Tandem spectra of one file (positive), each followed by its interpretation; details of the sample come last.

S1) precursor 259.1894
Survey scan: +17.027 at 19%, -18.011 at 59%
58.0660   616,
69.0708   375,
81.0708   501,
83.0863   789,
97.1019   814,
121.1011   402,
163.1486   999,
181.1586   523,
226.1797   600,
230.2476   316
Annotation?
C14H27O4+; most likely C14H26O4 as [M+H]+. No structure assigned. Confidence 0.97. Retention 16.6 min. Energy setting: 30.
Assigned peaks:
69.0708 C5H9+ (C9H18O4 lost)
81.0708 C6H9+ (C8H18O4 lost)
83.0863 C6H11+ (C8H16O4 lost)
97.1019 C7H13+ (C7H14O4 lost)
121.1011 C9H13+ (C5H14O4 lost)
163.1486 C12H19+ (C2H8O4 lost)
181.1586 C12H21O+ (C2H6O3 lost)

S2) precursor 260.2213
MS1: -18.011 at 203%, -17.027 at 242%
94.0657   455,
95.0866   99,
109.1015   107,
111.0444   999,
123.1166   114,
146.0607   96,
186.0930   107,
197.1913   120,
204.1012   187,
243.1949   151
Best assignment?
The ion is C14H30NO3+. Confidence 0.99. Retention 14.7 min. Energy setting: 30.
Assigned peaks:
95.0866 C7H11+ (C7H19NO3 lost)
109.1015 C8H13+ (C6H17NO3 lost)
111.0444 C6H7O2+ (C8H23NO lost)
123.1166 C9H15+ (C5H15NO3 lost)
197.1913 C13H25O+ (CH5NO2 lost)

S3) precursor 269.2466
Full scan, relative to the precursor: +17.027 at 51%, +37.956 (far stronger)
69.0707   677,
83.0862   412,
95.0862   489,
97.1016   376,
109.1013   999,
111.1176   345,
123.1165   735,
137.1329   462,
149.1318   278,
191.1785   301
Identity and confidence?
The ion is C17H33O2+. Confidence 1.00. Retention 15.7 min. Energy setting: 30.
Assigned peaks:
69.0707 C5H9+
83.0862 C6H11+ (C11H22O2 lost)
95.0862 C7H11+ (C10H22O2 lost)
97.1016 C7H13+ (C10H20O2 lost)
109.1013 C8H13+ (C9H20O2 lost)
111.1176 C8H15+ (C9H18O2 lost)
123.1165 C9H15+ (C8H18O2 lost)
137.1329 C10H17+ (C7H16O2 lost)

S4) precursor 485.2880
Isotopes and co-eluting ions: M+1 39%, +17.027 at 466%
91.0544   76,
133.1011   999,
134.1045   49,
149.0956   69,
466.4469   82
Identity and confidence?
Level 3: C29H40O6 | [M+H]+ | CCCc1ccc(C2OC(C(O)CO)C3OC(c4ccc(CCC)cc4)OC(CCC)C3O2)cc1 or isomer. Retention 17.2 min. Energy setting: 30.
Assigned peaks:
91.0544 C7H7+
133.1011 C10H13+
149.0956 C10H13O+

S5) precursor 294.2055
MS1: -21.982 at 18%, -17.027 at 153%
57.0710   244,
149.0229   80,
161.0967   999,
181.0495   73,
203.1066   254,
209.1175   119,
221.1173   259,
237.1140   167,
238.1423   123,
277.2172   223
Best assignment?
C17H28NO3+; most likely C17H24O3 as [M+NH4]+. No structure assigned. Confidence 0.97. Retention 15.0 min. Energy setting: 30.
Assigned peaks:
57.0710 C4H9+
149.0229 C8H5O3+ (C9H23N lost)
161.0967 C11H13O+ (C6H15NO2 lost)
209.1175 C12H17O3+ (C5H11N lost)
221.1173 C13H17O3+ (C4H11N lost)

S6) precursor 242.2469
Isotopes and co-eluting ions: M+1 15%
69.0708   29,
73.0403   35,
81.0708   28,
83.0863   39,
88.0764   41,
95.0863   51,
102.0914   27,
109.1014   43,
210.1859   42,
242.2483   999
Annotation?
C15H32NO+; most likely C15H31NO as [M+H]+. No structure assigned. Confidence 0.91. Retention 17.4 min. Energy setting: 30.
Assigned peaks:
69.0708 C5H9+ (C10H23NO lost)
81.0708 C6H9+ (C9H23NO lost)
83.0863 C6H11+ (C9H21NO lost)
88.0764 C4H10NO+ (C11H22 lost)
95.0863 C7H11+ (C8H21NO lost)
102.0914 C5H12NO+ (C10H20 lost)
109.1014 C8H13+ (C7H19NO lost)
242.2483 precursor

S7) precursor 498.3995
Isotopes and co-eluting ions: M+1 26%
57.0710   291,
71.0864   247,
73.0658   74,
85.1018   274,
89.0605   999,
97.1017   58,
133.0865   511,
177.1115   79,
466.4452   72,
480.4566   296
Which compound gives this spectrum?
C25H56NO8+; most likely C25H52O8 as [M+NH4]+. No structure assigned. Class: Organooxygen compounds. Confidence 0.96. Retention 17.1 min. Energy setting: 30.
Chance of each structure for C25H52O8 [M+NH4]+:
CCCCCCCCCCCOCCOCCOCCOCCOCCOCCOCCO 0.47
something else 0.53
Assigned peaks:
57.0710 C4H9+
71.0864 C5H11+
73.0658 C4H9O+
85.1018 C6H13+
89.0605 C4H9O2+
97.1017 C7H13+
133.0865 C6H13O3+

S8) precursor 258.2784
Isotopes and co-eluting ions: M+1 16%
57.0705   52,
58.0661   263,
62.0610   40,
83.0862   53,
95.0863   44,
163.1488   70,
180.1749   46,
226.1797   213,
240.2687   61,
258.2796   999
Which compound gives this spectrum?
The ion is C16H36NO+. Confidence 0.93. Retention 16.1 min. Energy setting: 30.
Assigned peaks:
57.0705 C4H9+
58.0661 C3H8N+
62.0610 C2H8NO+ (C14H28 lost)
83.0862 C6H11+ (C10H25NO lost)
95.0863 C7H11+ (C9H25NO lost)
240.2687 C16H34N+ (H2O lost)
258.2796 precursor

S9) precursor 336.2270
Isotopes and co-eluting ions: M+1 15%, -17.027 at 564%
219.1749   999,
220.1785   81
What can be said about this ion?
C18H30N3O3+ fits the precursor and fragments; [M+H]+ of C18H29N3O3. Structure not assigned. Retention 16.2 min. Energy setting: 30.
Assigned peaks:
219.1749 C15H23O+ (C3H7N3O2 lost)

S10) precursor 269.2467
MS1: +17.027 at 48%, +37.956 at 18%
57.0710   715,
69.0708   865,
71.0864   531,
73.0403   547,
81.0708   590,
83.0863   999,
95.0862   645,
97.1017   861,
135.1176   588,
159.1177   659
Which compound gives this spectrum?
The ion is C17H33O2+. Confidence 1.00. Retention 17.5 min. Energy setting: 30.
Assigned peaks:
57.0710 C4H9+
69.0708 C5H9+
71.0864 C5H11+ (C12H22O2 lost)
81.0708 C6H9+ (C11H24O2 lost)
83.0863 C6H11+ (C11H22O2 lost)
95.0862 C7H11+ (C10H22O2 lost)
97.1017 C7H13+ (C10H20O2 lost)
135.1176 C10H15+ (C7H18O2 lost)

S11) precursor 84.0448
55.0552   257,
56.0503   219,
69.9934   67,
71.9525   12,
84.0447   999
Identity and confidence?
Unknown. Retention 15.2 min. Energy setting: 30.

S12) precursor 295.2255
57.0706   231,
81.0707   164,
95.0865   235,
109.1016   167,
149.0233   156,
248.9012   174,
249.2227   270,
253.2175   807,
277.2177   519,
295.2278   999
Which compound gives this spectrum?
The ion is C18H31O3+. Confidence 0.98. Retention 16.1 min. Energy setting: 30.
Assigned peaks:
57.0706 C4H9+
81.0707 C6H9+
95.0865 C7H11+
109.1016 C8H13+ (C10H18O3 lost)
249.2227 C17H29O+ (CH2O2 lost)
253.2175 C16H29O2+ (C2H2O lost)
277.2177 C18H29O2+ (H2O lost)
295.2278 precursor

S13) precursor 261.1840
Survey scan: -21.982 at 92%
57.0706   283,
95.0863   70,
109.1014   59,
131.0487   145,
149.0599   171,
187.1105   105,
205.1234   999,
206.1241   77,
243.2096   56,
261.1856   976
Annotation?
C17H25O2+; most likely C17H24O2 as [M+H]+. No structure assigned. Confidence 0.97. Retention 15.8 min. Energy setting: 30.
Assigned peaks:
57.0706 C4H9+
95.0863 C7H11+ (C10H14O2 lost)
109.1014 C8H13+ (C9H12O2 lost)
131.0487 C9H7O+ (C8H18O lost)
149.0599 C9H9O2+ (C8H16 lost)
205.1234 C13H17O2+ (C4H8 lost)
261.1856 precursor

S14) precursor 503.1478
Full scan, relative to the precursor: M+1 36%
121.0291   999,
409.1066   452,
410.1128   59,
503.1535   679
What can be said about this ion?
Unassigned. Retention 15.8 min. Energy setting: 30.

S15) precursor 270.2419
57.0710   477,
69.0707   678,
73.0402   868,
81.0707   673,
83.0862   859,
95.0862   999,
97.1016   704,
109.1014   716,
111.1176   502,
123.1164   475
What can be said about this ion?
The ion is C16H32NO2+. Confidence 0.99. Retention 15.0 min. Energy setting: 30.
Assigned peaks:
57.0710 C4H9+
69.0707 C5H9+
81.0707 C6H9+ (C10H23NO2 lost)
83.0862 C6H11+ (C10H21NO2 lost)
95.0862 C7H11+ (C9H21NO2 lost)
97.1016 C7H13+ (C9H19NO2 lost)
109.1014 C8H13+ (C8H19NO2 lost)
111.1176 C8H15+ (C8H17NO2 lost)
123.1164 C9H15+ (C7H17NO2 lost)

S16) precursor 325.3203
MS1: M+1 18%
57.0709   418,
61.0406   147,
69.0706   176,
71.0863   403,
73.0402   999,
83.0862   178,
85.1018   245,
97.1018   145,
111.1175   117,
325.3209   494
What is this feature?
The ion is C20H41N2O+. Another ion of the same compound would help confirm this. Confidence 0.91. Retention 15.7 min. Energy setting: 30.
Assigned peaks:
57.0709 C4H9+
69.0706 C5H9+
71.0863 C5H11+
73.0402 C2H5N2O+
83.0862 C6H11+
85.1018 C6H13+
97.1018 C7H13+
111.1175 C8H15+
325.3209 precursor

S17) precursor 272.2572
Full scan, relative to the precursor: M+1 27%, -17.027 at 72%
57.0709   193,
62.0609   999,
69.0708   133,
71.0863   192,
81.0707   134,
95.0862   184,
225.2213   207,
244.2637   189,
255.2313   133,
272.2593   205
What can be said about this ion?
Fragments are those of a N-acylethanolamine. Mass fits NAE 14:0, C16H33NO2, as [M+H]+. Retention 16.8 min. Energy setting: 30.
Assigned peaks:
57.0709 C4H9+
62.0609 C2H8NO+
69.0708 C5H9+
71.0863 C5H11+
81.0707 C6H9+ (C10H25NO2 lost)
95.0862 C7H11+ (C9H23NO2 lost)
225.2213 C15H29O+ (CH5NO lost)
244.2637 C15H34NO+ (CO lost)
272.2593 precursor

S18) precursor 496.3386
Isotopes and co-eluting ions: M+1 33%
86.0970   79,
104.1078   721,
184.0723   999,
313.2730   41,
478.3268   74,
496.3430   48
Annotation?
Lipid LPC 16:0 (C24H50NO7P, [M+H]+), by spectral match. Retention 17.5 min. Energy setting: 30.
Assigned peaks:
86.0970 C5H12N+
104.1078 C5H14NO+
496.3430 precursor

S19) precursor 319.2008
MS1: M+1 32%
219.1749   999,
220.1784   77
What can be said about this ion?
Formula only (level 4): C18H26N2O3, [M+H]+. Retention 16.1 min. Energy setting: 30.
Assigned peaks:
219.1749 C15H23O+ (C3H4N2O2 lost)

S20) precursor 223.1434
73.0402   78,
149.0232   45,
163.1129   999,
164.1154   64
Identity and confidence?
The ion is C12H19N2O2+. Class: Benzene and substituted derivatives. Confidence 0.98. Retention 15.3 min. Energy setting: 30.
Assigned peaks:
73.0402 C2H5N2O+ (C10H14O lost)
163.1129 C11H15O+ (CH4N2O lost)

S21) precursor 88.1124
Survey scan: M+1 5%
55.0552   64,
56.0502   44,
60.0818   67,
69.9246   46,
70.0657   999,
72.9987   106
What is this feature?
No confident match or formula. Retention 16.5 min. Energy setting: 30.

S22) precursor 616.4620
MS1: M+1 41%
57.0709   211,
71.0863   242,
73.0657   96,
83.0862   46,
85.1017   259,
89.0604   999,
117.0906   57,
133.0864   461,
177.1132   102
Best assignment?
C30H66NO11+; most likely C30H62O11 as [M+NH4]+. No structure assigned. Confidence 0.98. Retention 16.6 min. Energy setting: 30.
Chance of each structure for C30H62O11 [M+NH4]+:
CCCCCCCCCCOCCOCCOCCOCCOCCOCCOCCOCCOCCOCCO 0.46
something else 0.54
Assigned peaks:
57.0709 C4H9+
71.0863 C5H11+
73.0657 C4H9O+
83.0862 C6H11+
85.1017 C6H13+
89.0604 C4H9O2+
117.0906 C6H13O2+
133.0864 C6H13O3+
177.1132 C8H17O4+

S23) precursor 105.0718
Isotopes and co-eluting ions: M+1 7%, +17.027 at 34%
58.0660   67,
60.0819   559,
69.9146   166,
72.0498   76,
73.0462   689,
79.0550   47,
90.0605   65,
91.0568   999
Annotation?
Unknown. Retention 16.6 min. Energy setting: 30.

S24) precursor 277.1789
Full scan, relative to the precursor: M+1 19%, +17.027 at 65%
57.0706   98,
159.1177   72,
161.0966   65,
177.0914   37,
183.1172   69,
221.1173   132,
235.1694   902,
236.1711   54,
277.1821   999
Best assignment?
The ion is C17H25O3+. Confidence 0.99. Retention 15.0 min. Energy setting: 30.
Assigned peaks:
57.0706 C4H9+
159.1177 C12H15+ (C5H10O3 lost)
161.0966 C11H13O+ (C6H12O2 lost)
177.0914 C11H13O2+ (C6H12O lost)
183.1172 C14H15+ (C3H10O3 lost)
221.1173 C13H17O3+ (C4H8 lost)
235.1694 C15H23O2+ (C2H2O lost)
277.1821 precursor

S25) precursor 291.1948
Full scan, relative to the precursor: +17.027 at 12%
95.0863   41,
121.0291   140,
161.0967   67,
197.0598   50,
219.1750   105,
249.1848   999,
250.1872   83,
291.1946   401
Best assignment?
The ion is C18H27O3+. Confidence 0.98. Retention 14.9 min. Energy setting: 30.
Assigned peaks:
95.0863 C7H11+ (C11H16O3 lost)
121.0291 C7H5O2+ (C11H22O lost)
161.0967 C11H13O+ (C7H14O2 lost)
219.1750 C15H23O+ (C3H4O2 lost)
249.1848 C16H25O2+ (C2H2O lost)
291.1946 precursor

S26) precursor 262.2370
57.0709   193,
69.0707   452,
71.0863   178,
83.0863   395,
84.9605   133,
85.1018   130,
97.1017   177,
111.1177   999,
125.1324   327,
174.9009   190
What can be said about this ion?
C14H32NO3+; most likely C14H28O3 as [M+NH4]+. No structure assigned. Confidence 0.97. Retention 14.9 min. Energy setting: 30.
Assigned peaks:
57.0709 C4H9+
69.0707 C5H9+ (C9H23NO3 lost)
71.0863 C5H11+ (C9H21NO3 lost)
83.0863 C6H11+ (C8H21NO3 lost)
85.1018 C6H13+ (C8H19NO3 lost)
97.1017 C7H13+ (C7H19NO3 lost)
111.1177 C8H15+ (C6H17NO3 lost)
125.1324 C9H17+ (C5H15NO3 lost)

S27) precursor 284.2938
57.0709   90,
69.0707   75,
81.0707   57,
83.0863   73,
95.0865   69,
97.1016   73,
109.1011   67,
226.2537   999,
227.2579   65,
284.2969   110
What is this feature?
C18H38NO+; most likely C18H37NO as [M+H]+. No structure assigned. Confidence 0.97. Retention 15.7 min. Energy setting: 30.
Assigned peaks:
57.0709 C4H9+
69.0707 C5H9+
81.0707 C6H9+
83.0863 C6H11+
95.0865 C7H11+ (C11H27NO lost)
97.1016 C7H13+ (C11H25NO lost)
109.1011 C8H13+ (C10H25NO lost)
226.2537 C15H32N+ (C3H6O lost)
284.2969 precursor

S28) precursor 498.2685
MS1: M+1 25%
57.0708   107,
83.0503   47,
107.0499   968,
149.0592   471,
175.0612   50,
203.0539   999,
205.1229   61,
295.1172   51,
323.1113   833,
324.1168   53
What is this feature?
C24H35F3N5O3+ fits the precursor and fragments; [M+H]+ of C24H34F3N5O3. Structure not assigned. Retention 15.4 min. Energy setting: 30.
Assigned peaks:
57.0708 C4H9+
83.0503 C5H7O+
203.0539 C7H6F3N4+
205.1229 C13H17O2+
295.1172 C14H14F3N4+
323.1113 C15H14F3N4O+ (C9H21NO2 lost)

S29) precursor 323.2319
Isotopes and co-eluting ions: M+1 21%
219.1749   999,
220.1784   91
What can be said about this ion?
Formula C18H30N2O3 ([M+H]+), rings plus double bonds: 5. No structure assigned. Retention 15.8 min. Energy setting: 30.
Assigned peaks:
219.1749 C15H23O+ (C3H8N2O2 lost)

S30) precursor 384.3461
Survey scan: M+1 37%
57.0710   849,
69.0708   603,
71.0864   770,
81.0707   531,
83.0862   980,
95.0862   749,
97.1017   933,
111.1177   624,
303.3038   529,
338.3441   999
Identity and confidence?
C23H46NO3+; most likely C23H45NO3 as [M+H]+. No structure assigned. Confidence 0.95. Retention 16.4 min. Energy setting: 30.
Chance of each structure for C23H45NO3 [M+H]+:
23-amino-23-oxotricosanoic acid, NC(=O)CCCCCCCCCCCCCCCCCCCCCC(=O)O 0.13
something else 0.87
Assigned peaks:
57.0710 C4H9+
69.0708 C5H9+
71.0864 C5H11+
81.0707 C6H9+
83.0862 C6H11+
95.0862 C7H11+
97.1017 C7H13+
111.1177 C8H15+
338.3441 C22H44NO+ (CH2O2 lost)

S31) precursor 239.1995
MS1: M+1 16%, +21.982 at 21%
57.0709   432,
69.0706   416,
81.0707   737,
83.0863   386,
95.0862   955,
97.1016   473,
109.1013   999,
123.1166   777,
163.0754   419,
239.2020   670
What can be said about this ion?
C15H27O2+; most likely C15H26O2 as [M+H]+. No structure assigned. Confidence 0.90. Retention 15.9 min. Energy setting: 30.
Assigned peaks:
57.0709 C4H9+ (C11H18O2 lost)
69.0706 C5H9+ (C10H18O2 lost)
81.0707 C6H9+ (C9H18O2 lost)
83.0863 C6H11+ (C9H16O2 lost)
95.0862 C7H11+ (C8H16O2 lost)
97.1016 C7H13+ (C8H14O2 lost)
109.1013 C8H13+ (C7H14O2 lost)
123.1166 C9H15+ (C6H12O2 lost)
239.2020 precursor

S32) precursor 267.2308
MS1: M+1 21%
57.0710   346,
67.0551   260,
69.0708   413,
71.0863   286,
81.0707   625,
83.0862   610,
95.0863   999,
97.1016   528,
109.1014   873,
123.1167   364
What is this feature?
The ion is C17H31O2+. Confidence 0.98. Retention 16.8 min. Energy setting: 30.
Assigned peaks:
57.0710 C4H9+
67.0551 C5H7+
69.0708 C5H9+ (C12H22O2 lost)
71.0863 C5H11+ (C12H20O2 lost)
81.0707 C6H9+ (C11H22O2 lost)
83.0862 C6H11+ (C11H20O2 lost)
95.0863 C7H11+ (C10H20O2 lost)
97.1016 C7H13+ (C10H18O2 lost)
109.1014 C8H13+ (C9H18O2 lost)
123.1167 C9H15+ (C8H16O2 lost)

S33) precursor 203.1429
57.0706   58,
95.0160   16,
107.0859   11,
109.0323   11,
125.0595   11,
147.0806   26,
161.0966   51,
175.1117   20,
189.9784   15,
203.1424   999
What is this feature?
The ion is C14H19O+. Possibly formed in the source. Confidence 0.95. Retention 15.8 min. Energy setting: 30.
Assigned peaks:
57.0706 C4H9+ (C10H10O lost)
107.0859 C8H11+ (C6H8O lost)
147.0806 C10H11O+ (C4H8 lost)
161.0966 C11H13O+ (C3H6 lost)
175.1117 C12H15O+ (C2H4 lost)
203.1424 precursor

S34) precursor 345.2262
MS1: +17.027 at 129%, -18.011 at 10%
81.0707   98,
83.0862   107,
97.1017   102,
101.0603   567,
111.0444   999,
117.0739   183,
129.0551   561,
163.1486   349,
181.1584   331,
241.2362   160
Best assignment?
C18H33O6+; most likely C18H32O6 as [M+H]+. No structure assigned. Confidence 0.96. Retention 15.1 min. Energy setting: 30.
Chance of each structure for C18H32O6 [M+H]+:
O=C(O)CCCCCCCCCCCOC(=O)CCCCC(=O)O (in silico) 0.13
something else 0.87
Assigned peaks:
81.0707 C6H9+
83.0862 C6H11+
97.1017 C7H13+
101.0603 C5H9O2+
111.0444 C6H7O2+
129.0551 C6H9O3+
163.1486 C12H19+ (C6H14O6 lost)
181.1584 C12H21O+ (C6H12O5 lost)

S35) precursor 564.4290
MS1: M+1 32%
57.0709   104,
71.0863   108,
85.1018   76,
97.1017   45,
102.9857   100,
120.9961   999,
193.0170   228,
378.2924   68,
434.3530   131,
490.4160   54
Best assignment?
C30H62NO6S+; most likely C30H58O6S as [M+NH4]+. No structure assigned. Confidence 0.93. Retention 16.2 min. Energy setting: 30.
Chance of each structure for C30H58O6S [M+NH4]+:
Propanoic acid, 3,3'-sulfonylbis-, didodecyl ester, CCCCCCCCCCCCOC(=O)CCS(=O)(=O)CCC(=O)OCCCCCCCCCCCC 0.14
CCCCCCCCCCC(C)OC(=O)CCS(=O)(=O)CCC(=O)OC(C)CCCCCCCCCC (in silico) 0.03
something else 0.83
Assigned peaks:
57.0709 C4H9+
71.0863 C5H11+
85.1018 C6H13+
97.1017 C7H13+
102.9857 C3H3O2S+
120.9961 C3H5O3S+
193.0170 C6H9O5S+

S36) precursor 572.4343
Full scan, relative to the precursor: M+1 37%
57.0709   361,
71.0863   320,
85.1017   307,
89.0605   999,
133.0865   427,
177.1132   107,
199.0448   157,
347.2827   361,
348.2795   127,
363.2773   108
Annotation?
C28H62NO10+; most likely C28H58O10 as [M+NH4]+. No structure assigned. Confidence 0.93. Retention 16.6 min. Energy setting: 30.
Chance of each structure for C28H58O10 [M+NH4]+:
CCCCCCCCCCOCCOCCOCCOCCOCCOCCOCCOCCOCCO 0.53
CC(C)CCCCCCCOCCOCCOCCOCCOCCOCCOCCOCCOCCO 0.04
something else 0.43
Assigned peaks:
57.0709 C4H9+
71.0863 C5H11+
85.1017 C6H13+
89.0605 C4H9O2+
133.0865 C6H13O3+
177.1132 C8H17O4+
199.0448 C5H11O8+

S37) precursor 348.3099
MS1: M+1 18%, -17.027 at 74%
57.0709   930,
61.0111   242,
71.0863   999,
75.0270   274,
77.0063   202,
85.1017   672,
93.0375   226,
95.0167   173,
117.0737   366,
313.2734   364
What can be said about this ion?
C19H42NO4+; most likely C19H38O4 as [M+NH4]+. No structure assigned. Confidence 0.98. Retention 18.0 min. Energy setting: 30.
Assigned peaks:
57.0709 C4H9+
71.0863 C5H11+
85.1017 C6H13+

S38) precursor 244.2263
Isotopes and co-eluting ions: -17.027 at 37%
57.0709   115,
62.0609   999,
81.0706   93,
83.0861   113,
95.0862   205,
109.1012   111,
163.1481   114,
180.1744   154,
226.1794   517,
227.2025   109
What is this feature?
Fragments are those of a N-acylethanolamine. Mass fits NAE 12:0, C14H29NO2, as [M+H]+. Retention 15.6 min. Energy setting: 30.
Assigned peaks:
57.0709 C4H9+ (C10H21NO2 lost)
62.0609 C2H8NO+ (C12H22O lost)
81.0706 C6H9+ (C8H21NO2 lost)
83.0861 C6H11+ (C8H19NO2 lost)
95.0862 C7H11+ (C7H19NO2 lost)
109.1012 C8H13+ (C6H17NO2 lost)
163.1481 C12H19+ (C2H11NO2 lost)
180.1744 C12H22N+ (C2H8O2 lost)

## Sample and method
Organism or sample type: Homo sapiens
Mass spectrometer: Agilent 6545 QTOF
Sample metadata: material: breast cancer cells; strain: MDA-MB-231; extract: 80% methanol; genotype: KDM2B knockdown (shKDM2B); chromatography: Reversed phase; Agilent InfityLab Poroshell 120 SB-C18 (100 x 2.1mm, 2.7um)
Dataset: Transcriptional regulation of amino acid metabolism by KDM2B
